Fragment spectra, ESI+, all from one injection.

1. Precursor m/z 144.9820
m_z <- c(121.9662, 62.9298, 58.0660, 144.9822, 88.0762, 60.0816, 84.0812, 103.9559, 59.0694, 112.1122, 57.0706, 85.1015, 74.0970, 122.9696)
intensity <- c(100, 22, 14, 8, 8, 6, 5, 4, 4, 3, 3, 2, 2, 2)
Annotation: No confident match or formula. tR 31.8 min.

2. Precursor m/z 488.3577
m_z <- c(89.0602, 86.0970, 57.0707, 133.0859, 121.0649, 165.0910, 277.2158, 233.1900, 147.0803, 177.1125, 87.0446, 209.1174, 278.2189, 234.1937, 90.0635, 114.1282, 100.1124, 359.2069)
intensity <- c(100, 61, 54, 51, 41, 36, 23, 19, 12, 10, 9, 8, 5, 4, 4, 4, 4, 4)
label <- c(NA, NA, "C4H9+", NA, "C8H9O+", "C10H13O2+", NA, "C16H25O+", "C10H11O+", NA, "C4H7O2+", "C12H17O3+", NA, NA, NA, NA, NA, NA)
Annotation: Ion formula C26H50NO7+; adduct and structure open. Likely class: Benzene and substituted derivatives. tR 29.4 min.

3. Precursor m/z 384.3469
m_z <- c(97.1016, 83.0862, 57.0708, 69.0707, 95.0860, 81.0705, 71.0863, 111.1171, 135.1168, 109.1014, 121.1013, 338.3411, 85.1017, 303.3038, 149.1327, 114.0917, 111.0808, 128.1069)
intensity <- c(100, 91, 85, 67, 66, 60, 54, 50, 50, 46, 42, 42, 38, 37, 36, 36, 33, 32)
label <- c("C7H13+", "C6H11+", "C4H9+", "C5H9+", "C7H11+", "C6H9+", "C5H11+", "C8H15+", "C10H15+", "C8H13+", "C9H13+", "C22H44NO+ (CH2O2 lost)", "C6H13+", "C22H39+ (CH7NO3 lost)", "C11H17+", "C6H12NO+", "C7H11O+", "C7H14NO+")
Annotation: Likely formula C23H45NO3 ([M+H]+, ion C23H46NO3+). tR 33.8 min.

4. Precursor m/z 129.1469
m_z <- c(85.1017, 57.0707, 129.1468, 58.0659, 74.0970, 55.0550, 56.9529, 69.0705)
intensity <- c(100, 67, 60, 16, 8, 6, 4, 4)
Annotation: Not annotated. tR 32.5 min.

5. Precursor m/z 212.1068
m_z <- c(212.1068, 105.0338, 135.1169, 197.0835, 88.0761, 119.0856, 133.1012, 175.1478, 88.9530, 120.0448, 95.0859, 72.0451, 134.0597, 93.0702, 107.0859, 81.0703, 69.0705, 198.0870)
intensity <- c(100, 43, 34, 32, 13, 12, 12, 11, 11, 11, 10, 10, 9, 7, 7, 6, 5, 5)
label <- c("C14H14NO+ (precursor)", "C7H5O+", NA, "C13H11NO+•", NA, "C9H11+ (C5H3NO lost)", NA, NA, NA, "C7H6NO+ (C7H8 lost)", NA, "C3H6NO+", "C8H8NO+ (C6H6 lost)", "C7H9+", "C8H11+", "C6H9+", "C5H9+", NA)
Annotation: Likely formula C14H13NO ([M+H]+, ion C14H14NO+). tR 10.4 min.

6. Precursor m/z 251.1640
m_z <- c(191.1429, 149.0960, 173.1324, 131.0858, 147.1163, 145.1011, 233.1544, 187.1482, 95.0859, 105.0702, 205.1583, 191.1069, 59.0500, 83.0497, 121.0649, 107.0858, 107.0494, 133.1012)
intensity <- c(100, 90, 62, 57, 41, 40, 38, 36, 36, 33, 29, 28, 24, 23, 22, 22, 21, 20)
label <- c("C13H19O+ (C2H4O2 lost)", "C10H13O+", "C13H17+ (C2H6O3 lost)", "C10H11+", "C11H15+", "C11H13+", "C15H21O2+ (H2O lost)", "C14H19+ (CH2O2 + H2O lost)", "C7H11+", "C8H9+", "C14H21O+ (CH2O2 lost)", "C12H15O2+ (C3H8O lost)", "C3H7O+", "C5H7O+", "C8H9O+", "C8H11+", "C7H7O+", "C10H13+")
Annotation: Ion formula C15H23O3+; adduct and structure open. tR 10.4 min.

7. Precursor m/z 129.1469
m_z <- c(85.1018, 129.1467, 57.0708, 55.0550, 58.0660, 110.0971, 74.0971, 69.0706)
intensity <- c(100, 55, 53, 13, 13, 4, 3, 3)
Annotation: No confident match or formula. tR 23.2 min.

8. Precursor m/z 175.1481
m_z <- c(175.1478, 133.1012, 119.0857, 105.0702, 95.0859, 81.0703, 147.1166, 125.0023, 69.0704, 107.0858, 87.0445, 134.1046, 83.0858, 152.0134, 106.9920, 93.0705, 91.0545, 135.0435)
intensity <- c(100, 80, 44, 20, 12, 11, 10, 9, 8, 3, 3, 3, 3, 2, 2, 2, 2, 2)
label <- c("C13H19+ (precursor)", "C10H13+ (C3H6 lost)", "C9H11+ (C4H8 lost)", "C8H9+ (C5H10 lost)", "C7H11+ (C6H8 lost)", "C6H9+ (C7H10 lost)", "C11H15+ (C2H4 lost)", NA, "C5H9+", "C8H11+ (C5H8 lost)", NA, NA, NA, NA, NA, NA, NA, NA)
Annotation: Ion formula C13H19+; adduct and structure open. tR 10.9 min.
Structure candidates for C13H20O [M+H-H2O]+, most likely first: 2,5,5-trimethyl-1,3,6,7-tetrahydronaphthalen-2-ol, CC1(O)CC=C2C(=CCCC2(C)C)C1: 0.12 | CC1=CC2=CC(O)CC(C)(C)C2CC1 (in silico): 0.03 | none of these: 0.85

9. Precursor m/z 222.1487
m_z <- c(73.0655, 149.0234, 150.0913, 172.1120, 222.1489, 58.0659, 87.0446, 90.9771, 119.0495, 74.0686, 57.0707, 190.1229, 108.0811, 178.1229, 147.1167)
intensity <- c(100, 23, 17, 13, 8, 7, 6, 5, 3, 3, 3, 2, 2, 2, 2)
label <- c("C4H9O+", NA, "C9H12NO+ (C4H8O lost)", "C12H14N+ (CH6O2 lost)", "C13H20NO2+ (precursor)", "C3H8N+", "C4H7O2+", NA, NA, NA, NA, NA, NA, NA, NA)
Annotation: Ion formula C13H20NO2+; adduct and structure open. tR 10.3 min.

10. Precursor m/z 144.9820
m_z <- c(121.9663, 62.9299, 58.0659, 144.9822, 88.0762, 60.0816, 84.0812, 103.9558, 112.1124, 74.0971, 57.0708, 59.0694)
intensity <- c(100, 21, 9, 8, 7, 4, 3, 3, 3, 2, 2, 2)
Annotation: No confident match or formula. tR 32.9 min.

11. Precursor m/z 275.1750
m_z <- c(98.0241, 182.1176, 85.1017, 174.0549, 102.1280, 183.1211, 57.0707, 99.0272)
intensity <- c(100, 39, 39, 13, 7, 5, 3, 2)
label <- c("C4H4NO2+", "C10H16NO2+ (C6H7N lost)", "C6H13+", "C10H8NO2+", "C6H16N+", NA, NA, NA)
Annotation: Likely formula C16H22N2O2 ([M+H]+, ion C16H23N2O2+). Likely class: Benzene and substituted derivatives. tR 13.7 min.

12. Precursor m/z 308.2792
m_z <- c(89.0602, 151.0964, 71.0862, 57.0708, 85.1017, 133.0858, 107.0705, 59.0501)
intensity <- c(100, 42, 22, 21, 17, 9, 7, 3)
label <- c(NA, "C6H15O4+", "C5H11+", "C4H9+", "C6H13+", NA, "C4H11O3+", NA)
Annotation: Likely formula C16H34O4 ([M+NH4]+, ion C16H38NO4+). Likely class: Organooxygen compounds. tR 23.0 min.
Structure candidates for C16H34O4 [M+NH4]+, most likely first: 2-[2-(2-decoxyethoxy)ethoxy]ethanol, CCCCCCCCCCOCCOCCOCCO: 0.49 | 2-[2-[2-(8-methylnonoxy)ethoxy]ethoxy]ethanol, CC(C)CCCCCCCOCCOCCOCCO: 0.14 | 2-[2-[2-(3-methylnonoxy)ethoxy]ethoxy]ethanol, CCCCCCC(C)CCOCCOCCOCCO: 0.06 | 2-[2-[2-(7-methylnonoxy)ethoxy]ethoxy]ethanol, CCC(C)CCCCCCOCCOCCOCCO: 0.04 | none of these: 0.27

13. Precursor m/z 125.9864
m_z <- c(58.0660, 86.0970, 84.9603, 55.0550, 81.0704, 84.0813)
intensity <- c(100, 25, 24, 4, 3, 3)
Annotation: Unassigned. tR 21.2 min.

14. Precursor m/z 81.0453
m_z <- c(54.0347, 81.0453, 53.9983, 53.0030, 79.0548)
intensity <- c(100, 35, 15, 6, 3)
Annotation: Not annotated. tR 31.6 min.

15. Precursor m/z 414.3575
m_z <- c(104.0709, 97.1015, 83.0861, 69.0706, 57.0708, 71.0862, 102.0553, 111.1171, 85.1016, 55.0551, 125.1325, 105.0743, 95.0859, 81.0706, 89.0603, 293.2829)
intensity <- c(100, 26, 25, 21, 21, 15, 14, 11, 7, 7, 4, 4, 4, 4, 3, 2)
label <- c("C4H10NO2+", "C7H13+", "C6H11+", "C5H9+", "C4H9+", "C5H11+", "C4H8NO2+", "C8H15+", "C6H13+", "C4H7+", "C9H17+", NA, NA, NA, NA, NA)
Annotation: Ion formula C24H48NO4+; adduct and structure open. Likely class: Carboxylic acids and derivatives. tR 31.7 min.

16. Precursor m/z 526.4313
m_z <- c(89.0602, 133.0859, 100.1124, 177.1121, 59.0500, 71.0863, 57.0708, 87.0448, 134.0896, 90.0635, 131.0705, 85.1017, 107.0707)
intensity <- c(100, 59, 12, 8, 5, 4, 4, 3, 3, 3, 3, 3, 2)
label <- c(NA, NA, NA, NA, "C3H7O+", "C5H11+", NA, NA, NA, NA, NA, NA, NA)
Annotation: Likely formula C27H56O8 ([M+NH4]+, ion C27H60NO8+). Likely class: Organooxygen compounds. tR 29.7 min.
Structure candidates for C27H56O8 [M+NH4]+, most likely first: CCCCCCCCCCCCCOCCOCCOCCOCCOCCOCCOCCO: 0.19 | CCCCCCCCCCCC(C)OCCOCCOCCOCCOCCOCCOCCO (in silico): 0.10 | none of these: 0.71

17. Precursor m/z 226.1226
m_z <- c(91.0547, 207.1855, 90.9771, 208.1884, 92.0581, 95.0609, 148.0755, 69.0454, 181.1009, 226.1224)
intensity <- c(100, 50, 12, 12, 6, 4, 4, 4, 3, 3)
label <- c("C7H7+", NA, NA, NA, NA, NA, "C9H10NO+ (C6H6 lost)", NA, NA, "C15H16NO+ (precursor)")
Annotation: Ion formula C15H16NO+; adduct and structure open. Likely class: Benzene and substituted derivatives. tR 11.0 min.

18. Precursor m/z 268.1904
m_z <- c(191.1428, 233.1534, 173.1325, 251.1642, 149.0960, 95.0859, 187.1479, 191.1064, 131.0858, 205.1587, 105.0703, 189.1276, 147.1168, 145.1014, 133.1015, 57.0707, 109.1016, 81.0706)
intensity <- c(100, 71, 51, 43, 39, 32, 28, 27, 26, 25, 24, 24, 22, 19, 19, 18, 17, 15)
label <- c("C13H19O+ (C2H7NO2 lost)", "C15H21O2+ (H2O + NH3 lost)", "C13H17+ (C2H9NO3 lost)", "C15H23O3+ (NH3 lost)", "C10H13O+", "C7H11+", "C14H19+ (CH7NO3 lost)", "C12H15O2+ (C3H11NO lost)", "C10H11+", "C14H21O+ (CH5NO2 lost)", "C8H9+", "C13H17O+ (C2H9NO2 lost)", "C11H15+", "C11H13+", "C10H13+", "C4H9+", "C8H13+", "C6H9+")
Annotation: Likely formula C15H22O3 ([M+NH4]+, ion C15H26NO3+). tR 10.3 min.

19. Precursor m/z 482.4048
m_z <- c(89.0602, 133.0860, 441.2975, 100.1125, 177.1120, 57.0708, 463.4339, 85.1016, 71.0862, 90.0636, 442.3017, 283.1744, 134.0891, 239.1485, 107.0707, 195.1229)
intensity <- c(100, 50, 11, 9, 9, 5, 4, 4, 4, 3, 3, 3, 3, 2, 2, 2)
label <- c(NA, NA, NA, NA, NA, "C4H9+", NA, "C6H13+", NA, NA, NA, NA, NA, NA, NA, NA)
Annotation: Likely formula C25H52O7 ([M+NH4]+, ion C25H56NO7+). Likely class: Organooxygen compounds. tR 29.9 min.
Structure candidates for C25H52O7 [M+NH4]+, most likely first: CCCCCCCCCCCCCOCCOCCOCCOCCOCCOCCO: 0.30 | CC(C)CCCCCCCCCCOCCOCCOCCOCCOCCOCCO: 0.11 | none of these: 0.59

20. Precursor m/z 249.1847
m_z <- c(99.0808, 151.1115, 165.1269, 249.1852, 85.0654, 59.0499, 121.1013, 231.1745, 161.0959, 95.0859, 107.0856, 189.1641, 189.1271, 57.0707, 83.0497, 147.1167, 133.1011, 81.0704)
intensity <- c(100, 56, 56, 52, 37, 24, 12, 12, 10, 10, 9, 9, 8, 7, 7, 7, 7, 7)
label <- c("C6H11O+", "C10H15O+ (C6H10O lost)", "C11H17O+ (C5H8O lost)", "C16H25O2+ (precursor)", "C5H9O+", "C3H7O+", "C9H13+", "C16H23O+ (H2O lost)", "C11H13O+ (C5H12O lost)", "C7H11+", "C8H11+", "C14H21+ (C2H4O2 lost)", "C13H17O+ (C3H8O lost)", "C4H9+", "C5H7O+", "C11H15+", "C10H13+", "C6H9+")
Annotation: Ion formula C16H25O2+; adduct and structure open. tR 10.6 min.

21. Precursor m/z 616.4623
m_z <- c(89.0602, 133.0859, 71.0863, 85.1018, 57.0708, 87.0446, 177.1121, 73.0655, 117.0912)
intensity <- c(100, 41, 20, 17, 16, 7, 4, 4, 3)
label <- c("C4H9O2+", "C6H13O3+", "C5H11+", "C6H13+", "C4H9+", "C4H7O2+", "C8H17O4+", "C4H9O+", NA)
Annotation: Likely formula C30H62O11 ([M+NH4]+, ion C30H66NO11+). Likely class: Organooxygen compounds. tR 23.7 min.
Structure candidates for C30H62O11 [M+NH4]+, most likely first: CCCCCCCCCCOCCOCCOCCOCCOCCOCCOCCOCCOCCOCCO: 0.46 | none of these: 0.54

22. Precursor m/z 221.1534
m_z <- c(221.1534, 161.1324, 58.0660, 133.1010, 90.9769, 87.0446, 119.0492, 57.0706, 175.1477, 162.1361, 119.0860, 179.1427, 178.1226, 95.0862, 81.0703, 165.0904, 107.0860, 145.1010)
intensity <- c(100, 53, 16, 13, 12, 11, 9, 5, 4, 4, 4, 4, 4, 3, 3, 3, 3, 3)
label <- c("C14H21O2+ (precursor)", "C12H17+ (C2H4O2 lost)", NA, "C10H13+ (C4H8O2 lost)", NA, "C4H7O2+", "C8H7O+", "C4H9+", "C13H19+ (CH2O2 lost)", NA, "C9H11+", "C12H19O+ (C2H2O lost)", NA, "C7H11+", "C6H9+", "C10H13O2+ (C4H8 lost)", "C8H11+", "C11H13+ (C3H8O2 lost)")
Annotation: Ion formula C14H21O2+; adduct and structure open. tR 13.6 min.

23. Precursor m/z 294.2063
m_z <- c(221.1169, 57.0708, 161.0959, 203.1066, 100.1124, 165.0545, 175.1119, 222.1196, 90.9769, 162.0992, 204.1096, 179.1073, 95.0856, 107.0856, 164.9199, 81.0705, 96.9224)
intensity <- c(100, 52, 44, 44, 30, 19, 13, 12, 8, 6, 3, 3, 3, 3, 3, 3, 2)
label <- c("C13H17O3+ (C4H11N lost)", "C4H9+", "C11H13O+", NA, "C6H14N+", "C9H9O3+", "C12H15O+", NA, NA, NA, NA, NA, NA, NA, NA, NA, NA)
Annotation: Ion formula C17H28NO3+; adduct and structure open. tR 24.7 min.

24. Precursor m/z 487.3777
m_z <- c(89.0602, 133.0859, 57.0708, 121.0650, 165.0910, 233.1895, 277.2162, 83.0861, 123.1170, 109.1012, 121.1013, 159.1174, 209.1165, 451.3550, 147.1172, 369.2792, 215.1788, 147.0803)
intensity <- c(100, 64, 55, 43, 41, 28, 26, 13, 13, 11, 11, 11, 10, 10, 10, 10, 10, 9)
label <- c(NA, NA, "C4H9+", "C8H9O+", "C10H13O2+", "C16H25O+", "C18H29O2+", "C6H11+", "C9H15+", "C8H13+", "C9H13+", "C12H15+", "C12H17O3+", NA, "C11H15+", "C25H37O2+", "C16H23+", "C10H11O+")
Annotation: Ion formula C31H51O4+; adduct and structure open. tR 30.7 min.

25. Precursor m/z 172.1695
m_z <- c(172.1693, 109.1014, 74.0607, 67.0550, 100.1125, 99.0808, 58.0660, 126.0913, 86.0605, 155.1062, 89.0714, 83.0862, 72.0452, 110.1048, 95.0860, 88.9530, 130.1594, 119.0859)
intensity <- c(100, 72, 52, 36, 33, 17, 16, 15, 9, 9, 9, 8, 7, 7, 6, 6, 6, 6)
label <- c("C10H22NO+ (precursor)", "C8H13+ (C2H9NO lost)", "C3H8NO+ (C7H14 lost)", "C5H7+", "C6H14N+ (C4H8O lost)", "C6H11O+ (C4H11N lost)", "C3H8N+", NA, "C4H8NO+ (C6H14 lost)", NA, NA, "C6H11+ (C4H11NO lost)", "C3H6NO+", NA, "C7H11+ (C3H11NO lost)", NA, "C8H20N+ (C2H2O lost)", NA)
Annotation: Likely formula C10H21NO ([M+H]+, ion C10H22NO+). tR 10.5 min.

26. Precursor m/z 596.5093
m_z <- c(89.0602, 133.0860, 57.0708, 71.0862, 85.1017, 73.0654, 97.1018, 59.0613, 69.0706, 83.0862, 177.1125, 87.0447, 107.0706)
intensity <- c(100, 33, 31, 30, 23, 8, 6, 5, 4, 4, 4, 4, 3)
label <- c(NA, NA, "C4H9+", "C5H11+", "C6H13+", "C4H9O+", "C7H13+", NA, "C5H9+", "C6H11+", NA, "C4H7O2+", NA)
Annotation: Likely formula C32H66O8 ([M+NH4]+, ion C32H70NO8+). Likely class: Organooxygen compounds. tR 35.1 min.
Structure candidates for C32H66O8 [M+NH4]+, most likely first: CCCCCCCCCCCCCCCCCCOCCOCCOCCOCCOCCOCCOCCO: 0.51 | none of these: 0.49

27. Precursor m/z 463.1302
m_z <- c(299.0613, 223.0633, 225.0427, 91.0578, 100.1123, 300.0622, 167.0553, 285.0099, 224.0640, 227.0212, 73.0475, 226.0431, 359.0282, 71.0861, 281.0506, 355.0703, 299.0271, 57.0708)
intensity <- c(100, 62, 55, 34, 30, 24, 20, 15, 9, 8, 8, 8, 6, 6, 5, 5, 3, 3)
label <- c("C16H13NO3S+•", NA, NA, "C4H11S+", "C6H14N+", NA, NA, NA, NA, NA, NA, NA, NA, "C5H11+", NA, "C19H13F2N2OS+", NA, NA)
Annotation: Ion formula C23H22F3N2O3S+; adduct and structure open. tR 30.3 min.

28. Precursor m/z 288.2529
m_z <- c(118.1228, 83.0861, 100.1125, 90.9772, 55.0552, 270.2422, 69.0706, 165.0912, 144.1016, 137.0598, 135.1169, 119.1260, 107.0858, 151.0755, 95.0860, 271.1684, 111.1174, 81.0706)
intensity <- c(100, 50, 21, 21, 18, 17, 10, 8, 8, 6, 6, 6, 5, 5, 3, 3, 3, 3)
label <- c("C6H16NO+", "C6H11+", "C6H14N+", NA, "C4H7+", "C16H32NO2+ (H2O lost)", "C5H9+", NA, "C7H14NO2+", NA, "C10H15+", NA, "C8H11+", NA, NA, NA, NA, NA)
Annotation: Likely formula C16H33NO3 ([M+H]+, ion C16H34NO3+). tR 10.8 min.

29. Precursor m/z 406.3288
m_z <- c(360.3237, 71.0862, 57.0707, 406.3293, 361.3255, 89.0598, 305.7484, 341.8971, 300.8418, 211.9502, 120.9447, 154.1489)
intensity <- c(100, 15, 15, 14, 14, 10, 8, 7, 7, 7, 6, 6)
label <- c("C22H43NNaO+ (CH2O2 lost)", "C5H11+", "C4H9+", "C23H45NNaO3+ (precursor)", NA, NA, NA, NA, NA, NA, NA, NA)
Annotation: Ion formula C23H45NNaO3+; adduct and structure open. This ion alone may not settle the call. tR 33.7 min.

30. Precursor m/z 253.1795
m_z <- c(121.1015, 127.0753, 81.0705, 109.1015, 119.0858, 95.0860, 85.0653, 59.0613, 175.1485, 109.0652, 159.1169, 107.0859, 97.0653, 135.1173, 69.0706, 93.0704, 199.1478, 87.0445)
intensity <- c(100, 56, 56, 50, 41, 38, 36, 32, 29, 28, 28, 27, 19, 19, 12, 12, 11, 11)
label <- c("C9H13+", "C7H11O2+", "C6H9+", "C8H13+", "C9H11+", "C7H11+", "C5H9O+", NA, "C13H19+ (C2H6O3 lost)", "C7H9O+", "C12H15+ (C3H10O3 lost)", "C8H11+", "C6H9O+", "C10H15+", "C5H9+", "C7H9+", "C15H19+ (3 H2O lost)", "C4H7O2+")
Annotation: Likely formula C15H24O3 ([M+H]+, ion C15H25O3+). tR 11.4 min.
Structure candidates for C15H24O3 [M+H]+, most likely first: tricinonoic acid, C=C(C=CC(CCC(C)=O)C(C)C)CCC(=O)O: 0.15 | 7-methylidene-10-oxo-4-propan-2-ylundec-5-enoic acid, C=C(C=CC(CCC(=O)O)C(C)C)CCC(C)=O: 0.08 | none of these: 0.77

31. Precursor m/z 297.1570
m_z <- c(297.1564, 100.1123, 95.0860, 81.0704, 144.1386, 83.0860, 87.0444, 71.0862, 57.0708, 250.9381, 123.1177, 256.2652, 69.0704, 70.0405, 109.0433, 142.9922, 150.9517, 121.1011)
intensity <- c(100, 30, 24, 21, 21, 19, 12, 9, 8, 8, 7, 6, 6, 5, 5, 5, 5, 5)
label <- c("C16H22N2NaO2+ (precursor)", "C6H14N+", "C7H11+", "C6H9+", "C8H18NO+", "C6H11+", "C4H7O2+", "C5H11+", "C4H9+", NA, "C9H15+", NA, "C5H9+", NA, NA, NA, NA, "C9H13+")
Annotation: Likely formula C16H22N2O2 ([M+Na]+, ion C16H22N2NaO2+). Likely class: Benzene and substituted derivatives. This ion alone may not settle the call. tR 13.8 min.

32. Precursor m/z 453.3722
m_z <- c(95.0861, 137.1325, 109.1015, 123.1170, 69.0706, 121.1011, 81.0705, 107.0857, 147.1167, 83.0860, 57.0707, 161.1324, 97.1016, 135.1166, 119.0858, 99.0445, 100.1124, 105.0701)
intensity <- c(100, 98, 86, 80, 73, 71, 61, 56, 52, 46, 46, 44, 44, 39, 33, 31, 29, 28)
label <- c("C7H11+", "C10H17+", "C8H13+", "C9H15+", "C5H9+", "C9H13+", "C6H9+", "C8H11+", "C11H15+", "C6H11+", "C4H9+", "C12H17+", "C7H13+", "C10H15+", "C9H11+", "C5H7O2+", NA, "C8H9+")
Annotation: Ion formula C31H49O2+; adduct and structure open. Likely class: Prenol lipids. tR 33.8 min.

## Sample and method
Study organism: Water
Study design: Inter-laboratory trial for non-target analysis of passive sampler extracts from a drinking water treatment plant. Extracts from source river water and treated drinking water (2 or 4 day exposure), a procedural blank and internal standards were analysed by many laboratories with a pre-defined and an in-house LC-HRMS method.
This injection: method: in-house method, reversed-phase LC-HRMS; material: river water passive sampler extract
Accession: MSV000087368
